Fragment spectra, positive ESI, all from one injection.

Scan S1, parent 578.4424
320.224[100] C16H34NO3S+ | 338.234[41] C16H36NO4S+ | 124.006[23] C2H6NO3S+ | 184.072[18] C9H12O4+• | 95.085[14] C7H11+ | 542.422[13] C31H60NO4S+ (loss of 2 H2O) | 57.070[12] C4H9+ | 81.070[10] C6H9+ | 109.101[10] C8H13+ | 69.070[10] C5H9+ | 306.208[9] | 83.086[9] C6H11+ | 97.101[8] C7H13+ | 71.086[8] C5H11+ | 85.101[6] C6H13+ | 135.116[5] C10H15+ | 67.055[5] C5H7+ | 560.429[4] | 55.055[4] | 123.117[4] | 324.220[3] | 121.101[3]
Assignment: Ion C31H64NO6S+, likely [M+H]+ of C31H63NO6S; structure open. Likely class: Fatty Acyls. Estimated probability 0.98. Eluted at 24.8 min.
Ranked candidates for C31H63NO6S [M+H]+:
0.12 CCCCCCCCCCCCCC(O)C(=O)NC(CS(=O)(=O)O)C(O)CCCCCCCCCCCCC
0.08 CC(C)CCCCCCCCCCC(O)C(=O)NC(CS(=O)(=O)O)C(O)CCCCCCCCCCC(C)C (in silico)
0.80 something else

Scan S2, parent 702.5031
561.485[100] C36H65O4+ (loss of C2H8NO4P) | 95.086[28] C7H11+ | 81.070[28] C6H9+ | 83.086[20] C6H11+ | 121.101[19] C9H13+ | 69.070[19] C5H9+ | 184.073[19] C5H15NO4P+ | 135.116[18] C10H15+ | 97.101[17] C7H13+ | 237.220[15] C16H29O+ | 67.055[14] C5H7+ | 109.101[14] C8H13+ | 251.236[13] C17H31O+ | 123.117[9] C9H15+ | 111.117[9] C8H15+ | 137.132[8] C10H17+ | 149.132[8] C11H17+ | 55.055[6] C4H7+ | 280.262[6] | 219.210[6] C16H27+ | 57.070[6] C4H9+ | 93.070[5] C7H9+ | 233.225[5] C17H29+ | 163.147[5] C12H19+ | 71.086[5] C5H11+ | 107.085[4] C8H11+ | 311.257[4] C19H35O3+ | 325.272[4] C20H37O3+ | 99.080[4] | 151.148[3] | 177.163[2] | 85.065[2] | 294.279[2] | 85.101[2] | 79.055[2]
Assignment: Ion formula C38H73NO8P+; adduct and structure open. Estimated probability 1.00. Eluted at 24.8 min.

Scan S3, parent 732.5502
577.516[100] C37H69O4+ (loss of C3H10NO4P) | 184.073[42] C5H15NO4P+ | 95.086[35] C7H11+ | 58.066[32] C3H8N+ | 81.070[24] C6H9+ | 57.070[22] C4H9+ | 109.101[20] C8H13+ | 83.086[19] C6H11+ | 71.086[18] C5H11+ | 97.101[18] C7H13+ | 85.101[15] C6H13+ | 69.070[14] C5H9+ | 123.117[12] C9H15+ | 265.251[11] C18H33O+ | 67.055[11] C5H7+ | 239.236[9] C16H31O+ | 111.117[8] C8H15+ | 121.101[8] C9H13+ | 135.116[7] C10H15+ | 137.132[5] C10H17+ | 55.055[5] C4H7+ | 647.421[4] | 149.132[4] | 151.147[3] | 247.242[3] | 156.042[3] | 237.221[3] | 163.147[2] | 125.132[2] | 99.081[2] | 93.070[2] | 165.163[2] | 107.085[2]
Assignment: Ion C40H79NO8P+, likely [M+H]+ of C40H78NO8P; structure open. Likely class: Glycerophospholipids. Estimated probability 0.99. Eluted at 24.8 min.
Ranked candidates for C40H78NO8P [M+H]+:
0.19 PE-NMe(18:0/16:1(9Z)), CCCCCCC=CCCCCCCCC(=O)OC(COC(=O)CCCCCCCCCCCCCCCCC)COP(=O)(O)OCCNC
0.16 PE-NMe(16:1(9Z)/18:0), CCCCCCC=CCCCCCCCC(=O)OCC(COP(=O)(O)OCCNC)OC(=O)CCCCCCCCCCCCCCCCC
0.65 something else

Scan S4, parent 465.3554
109.101[100] C8H13+ | 67.055[50] C5H7+ | 95.086[23] C7H11+ | 81.070[22] C6H9+ | 83.086[18] C6H11+ | 121.101[15] C9H13+ | 69.070[14] C5H9+ | 465.353[14] precursor | 173.117[14] C9H17O3+ | 97.101[11] C7H13+ | 155.106[10] C9H15O2+ | 135.117[9] C10H15+ | 93.070[8] C7H9+ | 55.055[8] C4H7+ | 119.085[6] C9H11+ | 137.132[6] C10H17+ | 111.080[6] C7H11O+ | 149.132[6] C11H17+ | 57.070[4] | 237.221[4] | 123.116[4] | 137.095[3] | 71.086[3] | 111.117[3] | 219.210[3] | 85.065[2] | 424.449[2] | 107.085[2]
Assignment: Tentative composition C28H49O5+. May be an in-source fragment. Estimated probability 0.88. Eluted at 24.8 min.

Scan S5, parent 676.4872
535.470[100] C34H63O4+ (loss of C2H8NO4P) | 521.418[35] C32H57O5+ (loss of C4H14NO3P) | 95.086[33] C7H11+ | 81.070[32] C6H9+ | 69.070[18] C5H9+ | 109.101[18] C8H13+ | 83.086[18] C6H11+ | 97.101[18] C7H13+ | 123.117[13] C9H15+ | 57.070[13] C4H9+ | 58.066[13] C3H8N+ | 111.117[13] C8H15+ | 67.055[12] C5H7+ | 237.220[12] C16H29O+ | 121.101[11] C9H13+ | 71.086[11] C5H11+ | 135.116[10] C10H15+ | 137.132[10] C10H17+ | 85.101[7] C6H13+ | 149.132[6] C11H17+ | 85.065[6] C5H9O+ | 280.262[6] C18H34NO+ | 482.417[5] | 147.116[5] C11H15+ | 184.073[5] | 219.209[5] | 55.055[4] C4H7+ | 125.132[4] | 151.147[4] | 265.252[4] | 107.085[3] | 165.127[3] | 93.070[3] | 99.080[3] | 311.257[3] | 71.050[3]
Assignment: phosphatidylethanolamine; PE 31:1; C36H70NO8P; [M+H]+. Eluted at 24.9 min.

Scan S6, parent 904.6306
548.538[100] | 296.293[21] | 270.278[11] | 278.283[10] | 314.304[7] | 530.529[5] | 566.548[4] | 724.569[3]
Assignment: Unassigned. Eluted at 24.9 min.

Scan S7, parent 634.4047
493.387[100] C30H53O5+ (loss of C2H8NO4P) | 184.073[72] C5H15NO4P+ | 81.070[29] C6H9+ | 95.086[24] C7H11+ | 121.101[12] C9H13+ | 147.117[12] C11H15+ | 85.065[11] C5H9O+ | 67.055[10] C5H7+ | 208.168[10] | 237.220[10] C16H29O+ | 83.086[9] C6H11+ | 97.101[8] C7H13+ | 69.070[8] C5H9+ | 165.126[8] C11H17O+ | 135.116[8] C10H15+ | 123.117[8] C9H15+ | 380.182[7] C16H31NO7P+ | 137.132[7] C10H17+ | 109.101[7] C8H13+ | 311.257[6] C19H35O3+ | 71.050[6] C4H7O+ | 183.137[6] C11H19O2+ | 93.070[4] C7H9+ | 306.145[3] | 86.097[3] | 55.055[2] | 149.132[2] | 107.085[2] | 119.085[2] | 111.117[2] | 219.209[2] | 634.411[2] precursor
Assignment: Ion formula C32H61NO9P+; adduct and structure open. Likely class: Glycerophospholipids. Estimated probability 0.96. Eluted at 24.9 min.

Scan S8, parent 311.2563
311.257[100] precursor | 69.070[52] C5H9+ | 83.086[49] C6H11+ | 81.070[45] C6H9+ | 95.086[40] C7H11+ | 97.101[39] C7H13+ | 121.101[39] C9H13+ (loss of C10H22O3) | 135.116[30] C10H15+ (loss of C9H20O3) | 57.034[27] C3H5O+ | 67.055[25] C5H7+ | 109.101[23] C8H13+ | 57.071[20] C4H9+ | 55.055[17] C4H7+ | 123.116[17] C9H15+ (loss of C10H20O3) | 93.070[15] C7H9+ | 137.132[14] C10H17+ (loss of C9H18O3) | 107.086[14] C8H11+ | 149.132[14] C11H17+ (loss of C8H18O3) | 71.086[13] C5H11+ | 111.117[12] C8H15+ | 219.210[11] C16H27+ (loss of C3H8O3) | 237.220[9] C16H29O+ (loss of C3H6O2) | 111.080[9] C7H11O+ | 139.111[5] C9H15O+ (loss of C10H20O2) | 85.101[5] C6H13+ | 85.065[4] C5H9O+ | 163.147[4] C12H19+ (loss of C7H16O3) | 97.065[3] C6H9O+ | 246.949[3] | 218.765[3] | 101.060[3] C5H9O2+ | 286.893[2] | 308.165[2] | 127.112[2] C8H15O+ (loss of C11H20O2) | 135.024[2] | 144.965[2]
Assignment: Ion formula C19H35O3+; adduct and structure open. May be an in-source fragment. Estimated probability 1.00. Eluted at 24.9 min.

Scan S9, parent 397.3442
397.344[100] precursor | 379.334[41] C28H43+ (loss of H2O) | 57.070[23] C4H9+ | 71.050[21] C4H7O+ | 95.085[17] C7H11+ | 71.086[15] C5H11+ | 109.101[15] C8H13+ | 81.070[15] C6H9+ | 99.044[13] | 271.240[11] | 69.070[7] C5H9+ | 85.101[6] C6H13+ | 285.220[5] C20H29O+ (loss of C8H16) | 173.132[5] C13H17+ | 123.117[5] C9H15+ | 83.086[5] C6H11+ | 267.210[4] C20H27+ (loss of C8H18O) | 159.116[4] C12H15+ | 67.055[4] C5H7+ | 275.873[4] | 297.256[3] C22H33+ (loss of C6H12O) | 147.117[3] C11H15+ | 161.132[3] C12H17+ | 145.101[3] C11H13+ | 315.265[3] | 97.101[3] C7H13+ | 58.039[2]
Assignment: Ion formula C28H45O+; adduct and structure open. Likely class: Steroids and steroid derivatives. Estimated probability 1.00. Eluted at 24.9 min.

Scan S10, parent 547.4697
81.070[100] C6H9+ | 95.086[92] C7H11+ | 83.086[80] C6H11+ | 121.101[76] C9H13+ | 69.070[75] C5H9+ | 135.116[68] C10H15+ | 97.101[64] C7H13+ | 67.055[63] C5H7+ | 109.101[43] C8H13+ | 547.469[35] precursor | 123.116[31] C9H15+ | 93.070[28] C7H9+ | 107.086[27] C8H11+ | 55.055[26] C4H7+ | 137.132[24] C10H17+ | 149.132[23] C11H17+ | 57.070[22] C4H9+ | 237.220[22] C16H29O+ | 111.117[22] C8H15+ | 79.055[16] C6H7+ | 219.210[15] C16H27+ | 71.086[13] C5H11+ | 111.080[11] C7H11O+ | 85.065[9] C5H9O+ | 97.065[8] C6H9O+ | 163.147[7] C12H19+ | 153.127[6] C10H17O+ | 85.101[6] C6H13+ | 99.080[5] C6H11O+ | 139.111[5] C9H15O+ | 151.148[5] C11H19+ | 177.163[3] | 71.049[3] | 125.096[3] | 57.034[2] | 141.127[2]
Assignment: Ion formula C35H63O4+; adduct and structure open. Estimated probability 0.99. Eluted at 24.9 min.

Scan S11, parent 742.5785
548.538[100] C36H70NO2+ (loss of C6H10O7) | 296.293[31] C19H38NO+ | 270.278[17] C17H36NO+ | 278.283[15] C19H36N+ | 60.045[8] C2H6NO+ | 314.304[8] C19H40NO2+ | 184.072[7] | 530.527[6] C36H68NO+ | 95.086[3] | 81.070[2] | 109.101[2]
Assignment: Tentative composition C42H80NO9+. Estimated probability 0.65. Eluted at 25.0 min.
Ranked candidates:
0.05 GlcAbeta-Cer(d18:1/18:0), CCCCCCCCCCCCCC=CC(O)C(COC1OC(C(=O)O)C(O)C(O)C1O)NC(=O)CCCCCCCCCCCCCCCCC as [M+H]+
0.05 CCCCCCCCCCCCCCCCC(=O)NC(COC1OC(C(=O)O)C(O)C(O)C1O)C(O)C(O)CCCCCCCCCCCCCCC as [M+H-H2O]+ (in silico)
0.90 something else

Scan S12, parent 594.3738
453.356[100] C27H49O5+ (loss of C2H8NO4P) | 109.101[43] C8H13+ | 173.117[21] C9H17O3+ | 184.073[19] C5H15NO4P+ | 95.086[13] C7H11+ | 155.106[13] C9H15O2+ | 67.055[12] C5H7+ | 81.070[12] C6H9+ | 83.086[7] C6H11+ | 57.070[7] C4H9+ | 198.148[7] C11H20NO2+ | 69.070[7] C5H9+ | 439.303[7] C25H43O6+ (loss of C4H14NO3P) | 111.117[6] C8H15+ | 97.101[6] C7H13+ | 71.086[5] C5H11+ | 180.137[5] C11H18NO+ | 299.256[5] | 123.116[5] C9H15+ | 352.150[4] C14H27NO7P+ | 322.222[4] C15H32NO6+ | 229.142[4] | 119.085[4] | 85.101[4] | 137.132[3] | 278.114[3] | 334.139[3] | 137.096[3] | 85.065[2] | 147.116[2] | 125.132[2] | 336.240[2] | 268.263[2] | 58.066[2] | 71.049[2] | 321.228[2]
Assignment: Ion formula C29H57NO9P+; adduct and structure open. Likely class: Glycerophospholipids. Estimated probability 0.99. Eluted at 25.0 min.

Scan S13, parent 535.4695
95.086[100] C7H11+ | 81.070[84] C6H9+ | 69.070[71] C5H9+ | 83.086[62] C6H11+ | 57.070[57] C4H9+ | 97.101[50] C7H13+ | 109.101[50] C8H13+ | 71.086[48] C5H11+ | 67.055[42] C5H7+ | 535.469[38] precursor | 121.101[36] C9H13+ | 85.101[33] C6H13+ | 123.116[32] C9H15+ | 135.116[31] C10H15+ | 111.117[29] C8H15+ | 137.132[20] C10H17+ | 55.055[20] C4H7+ | 237.220[14] C16H29O+ | 93.070[13] C7H9+ | 107.085[13] C8H11+ | 149.132[12] C11H17+ | 79.054[8] C6H7+ | 151.147[8] C11H19+ | 219.210[7] C16H27+ | 125.132[6] C9H17+ | 163.147[5] C12H19+ | 153.127[5] C10H17O+ | 99.081[4] C6H11O+ | 85.065[4] C5H9O+ | 97.065[3] | 71.049[3] | 111.080[3] | 207.210[3] | 225.221[2] | 127.111[2] | 177.163[2]
Assignment: Ion formula C34H63O4+; adduct and structure open. Likely class: Glycerolipids. Estimated probability 1.00. Eluted at 25.0 min.

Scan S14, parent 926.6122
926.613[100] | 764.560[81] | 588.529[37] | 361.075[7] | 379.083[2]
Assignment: Unassigned. Eluted at 25.0 min.

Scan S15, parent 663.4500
495.264[100] C30H40O4P+ (loss of C12H24) | 439.201[27] C26H32O4P+ | 551.326[26] C34H48O4P+ (loss of C8H16) | 383.140[4] C22H24O4P+ | 607.388[3] C38H56O4P+ (loss of C4H8)
Assignment: Level 2: Tris(2,4-di-tert-butylphenyl)phosphate | C42H63O4P | [M+H]+ | c1(C(C)(C)C)ccc(OP(=O)(Oc2ccc(C(C)(C)C)cc2C(C)(C)C)Oc2ccc(C(C)(C)C)cc2C(C)(C)C)c(C(C)(C)C)c1. Compound class: Organic phosphoric acids and derivatives. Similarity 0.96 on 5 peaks. Eluted at 25.0 min.

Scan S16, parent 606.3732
465.356[100] C28H49O5+ (loss of C2H8NO4P) | 109.101[47] C8H13+ | 184.073[28] C5H15NO4P+ | 173.117[23] C9H17O3+ | 67.055[17] C5H7+ | 81.070[15] C6H9+ | 155.106[14] C9H15O2+ | 334.239[12] | 237.221[12] C16H29O+ | 95.085[11] C7H11+ | 311.256[11] C19H35O3+ | 97.101[10] C7H13+ | 83.086[9] C6H11+ | 69.070[8] C5H9+ | 121.101[8] C9H13+ | 135.117[7] C10H15+ | 180.138[7] C11H18NO+ | 352.151[6] C14H27NO7P+ | 124.006[6] | 123.117[5] C9H15+ | 352.250[3] | 137.096[3] | 111.117[3] | 149.132[3] | 219.210[3] | 119.085[2] | 111.080[2] | 57.070[2] | 229.143[2] | 280.264[2] | 334.141[2] | 93.070[2] | 137.132[2] | 278.115[2] | 198.148[2]
Assignment: Ion formula C30H57NO9P+; adduct and structure open. Likely class: Glycerophospholipids. Estimated probability 0.97. Eluted at 25.0 min.

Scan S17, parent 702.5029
561.485[100] C36H65O4+ (loss of C2H8NO4P) | 95.086[27] C7H11+ | 81.070[23] C6H9+ | 83.086[20] C6H11+ | 69.070[18] C5H9+ | 121.101[18] C9H13+ | 184.073[17] C5H15NO4P+ | 97.101[17] C7H13+ | 135.116[14] C10H15+ | 109.101[13] C8H13+ | 237.220[13] C16H29O+ | 67.055[12] C5H7+ | 251.236[12] C17H31O+ | 123.116[10] C9H15+ | 111.117[9] C8H15+ | 137.132[8] C10H17+ | 149.132[7] C11H17+ | 280.262[6] C18H34NO+ | 57.070[5] C4H9+ | 55.055[5] C4H7+ | 107.085[5] C8H11+ | 311.257[5] C19H35O3+ | 219.209[4] C16H27+ | 93.070[4] C7H9+ | 163.147[4] C12H19+ | 325.272[3] | 233.225[3] | 71.086[3] | 99.080[3] | 151.148[3] | 79.055[2] | 294.278[2]
Assignment: Ion formula C38H73NO8P+; adduct and structure open. Estimated probability 1.00. Eluted at 25.0 min.

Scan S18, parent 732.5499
577.516[100] C37H69O4+ (loss of C3H10NO4P) | 184.073[40] C5H15NO4P+ | 58.066[33] C3H8N+ | 95.086[32] C7H11+ | 81.070[22] C6H9+ | 71.086[21] C5H11+ | 83.086[21] C6H11+ | 57.070[20] C4H9+ | 109.101[17] C8H13+ | 97.101[17] C7H13+ | 69.070[15] C5H9+ | 85.101[13] C6H13+ | 123.116[10] C9H15+ | 265.252[10] C18H33O+ | 67.055[10] C5H7+ | 239.236[8] C16H31O+ | 121.101[8] C9H13+ | 135.116[7] C10H15+ | 111.117[6] C8H15+ | 137.132[5] C10H17+ | 149.132[4] C11H17+ | 55.055[4] C4H7+ | 247.241[4] | 647.420[3] | 151.147[3] | 237.221[3] | 107.085[3] | 219.210[2] | 113.096[2] | 125.132[2] | 156.042[2] | 163.148[2] | 86.097[2] | 99.080[2] | 165.164[2]
Assignment: Ion C40H79NO8P+, likely [M+H]+ of C40H78NO8P; structure open. Estimated probability 0.99. Eluted at 25.0 min.
Ranked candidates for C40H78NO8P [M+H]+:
0.19 PE-NMe(18:0/16:1(9Z)), CCCCCCC=CCCCCCCCC(=O)OC(COC(=O)CCCCCCCCCCCCCCCCC)COP(=O)(O)OCCNC
0.16 PE-NMe(16:1(9Z)/18:0), CCCCCCC=CCCCCCCCC(=O)OCC(COP(=O)(O)OCCNC)OC(=O)CCCCCCCCCCCCCCCCC
0.65 something else

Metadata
Source: Lutibacter flavus
Mass spectrometer: Q Exactive Plus
Study design: Metabolite extracts of marine bacterial isolates from the Wadden Sea were submitted as reference data for microbeMASST. Each run is a different bacterial isolate, with no treatment comparison.
Preparation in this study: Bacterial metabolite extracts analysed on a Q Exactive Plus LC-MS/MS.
Sample: material: bacterial metabolite extract; setting: Wadden Sea isolate
Study: microbeMASST submission MPI Bremen
Keywords: Bacteria, Metabolite extract
Accession: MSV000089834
